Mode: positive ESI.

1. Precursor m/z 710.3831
60.045: 7% <C2H6NO+>,
70.065: 100% <C4H8N+>,
84.081: 9% <C5H10N+>,
98.060: 4%,
126.055: 3%,
127.086: 2%,
129.102: 24% <C6H13N2O+>,
139.087: 2%,
147.076: 4%,
155.081: 3%,
157.097: 24% <C7H13N2O2+>,
185.092: 9% <C8H13N2O3+>,
186.124: 9% <C8H16N3O2+>,
244.129: 7% <C10H18N3O4+>,
264.135: 2%,
283.176: 16% <C13H23N4O3+>,
339.169: 3%,
370.952: 2%,
380.230: 7%,
383.393: 2%,
467.262: 20% <C21H35N6O6+>,
526.301: 4%,
600.242: 2%,
710.383: 58% <C31H52N9O10+ precursor>
Interpretation: C31H52N9O10+; most likely C31H51N9O10 as [M+H]+. No structure assigned. Likely class: Polypeptides. RT 65 s.
Ranked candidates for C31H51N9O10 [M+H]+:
- NCCCCC(NC(=O)CNC(=O)C1CCCN1C(=O)C1CCCN1C(=O)C(N)CO)C(=O)N1CCCC1C(=O)NC(CCC(N)=O)C(=O)O (in silico): 0.13
- other: 0.87

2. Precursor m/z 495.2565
70.065: 100% <C4H8N+>,
98.060: 6% <C5H8NO+>,
113.942: 2%,
126.055: 4%,
127.087: 53% <C6H11N2O+>,
130.050: 5% <C5H8NO3+>,
147.076: 13% <C5H11N2O3+>,
147.139: 2%,
155.082: 45% <C7H11N2O2+>,
167.118: 3%,
195.113: 4%,
244.129: 20% <C10H18N3O4+>,
252.134: 13% <C12H18N3O3+>,
341.182: 52% <C15H25N4O5+ loss of C7H10N2O2>,
495.257: 22% <C22H35N6O7+ precursor>
Interpretation: C22H35N6O7+; most likely C22H34N6O7 as [M+H]+. No structure assigned. RT 66 s.
Ranked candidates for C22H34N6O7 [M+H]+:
- NCC(=O)N1CCCC1C(=O)N1CCCC1C(=O)N1CCCC1C(=O)NC(CCC(N)=O)C(=O)O (in silico): 0.23
- other: 0.77

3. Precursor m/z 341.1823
70.065: 100% <C4H8N+>,
83.060: 22% <C4H7N2+>,
84.044: 14% <C4H6NO+>,
110.071: 29% <C5H8N3+>,
111.075: 7%,
116.071: 40% <C5H10NO2+>,
123.085: 6%,
127.087: 14% <C6H11N2O+>,
155.082: 11% <C7H11N2O2+ loss of C8H14N2O3>,
180.113: 11% <C9H14N3O+ loss of C6H11NO4>,
181.097: 21% <C9H13N2O2+ loss of C6H12N2O3>,
187.106: 6%,
208.108: 13% <C10H14N3O2+ loss of C5H11NO3>,
209.091: 11% <C10H13N2O3+ loss of C5H12N2O2>,
304.703: 6%,
323.171: 17% <C15H23N4O4+ loss of H2O>
Interpretation: The ion is C15H25N4O5+. Likely class: Polypeptides. RT 70 s.

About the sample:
Species: Homo sapiens
Mass spectrometer: Q Exactive
Sample: treatment: before Trikafta; clinical group: cystic fibrosis
Project: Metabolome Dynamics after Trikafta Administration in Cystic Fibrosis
